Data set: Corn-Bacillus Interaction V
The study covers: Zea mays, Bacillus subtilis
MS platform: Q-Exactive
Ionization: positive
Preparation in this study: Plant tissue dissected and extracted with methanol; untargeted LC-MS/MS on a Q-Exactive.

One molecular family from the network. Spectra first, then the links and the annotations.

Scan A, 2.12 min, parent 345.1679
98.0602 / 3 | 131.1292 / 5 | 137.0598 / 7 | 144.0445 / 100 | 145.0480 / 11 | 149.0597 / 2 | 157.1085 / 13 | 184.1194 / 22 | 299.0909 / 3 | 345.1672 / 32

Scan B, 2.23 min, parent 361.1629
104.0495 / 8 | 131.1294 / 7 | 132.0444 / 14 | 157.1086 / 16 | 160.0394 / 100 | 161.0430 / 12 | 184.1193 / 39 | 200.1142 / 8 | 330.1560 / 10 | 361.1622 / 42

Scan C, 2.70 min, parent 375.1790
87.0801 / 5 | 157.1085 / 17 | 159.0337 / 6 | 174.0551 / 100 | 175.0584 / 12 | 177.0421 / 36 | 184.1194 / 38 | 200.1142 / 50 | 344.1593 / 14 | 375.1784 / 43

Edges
B = A +O (15.9950)
C = B +CH2 (14.0161)

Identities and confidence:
B: [M+H]+ of N-[4-[[2-(hydroxyamino)-2-iminoethanimidoyl]amino]butyl]-2-(1-hydroxyindol-3-yl)-2-oxoacetamide (C16H20N6O4); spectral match. N=C(NCCCCNC(=O)C(=O)c1cn(O)c2ccccc12)C(N)=NO. Compound class: Organoheterocyclic compounds > Indoles and derivatives.
A: Level 3: related to the [M+H]+ ion of N-[4-[[2-(hydroxyamino)-2-iminoethanimidoyl]amino]butyl]-2-(1-hydroxyindol-3-yl)-2-oxoacetamide, N=C(NCCCCNC(=O)C(=O)c1cn(O)c2ccccc12)C(N)=NO, with -O (-15.9949 Da). Likely C16H20N6O3, observed as [M+H]+. The link is tentative.
C: Best ion formula, uncertain: C17H23N6O4+. Confidence 0.51.
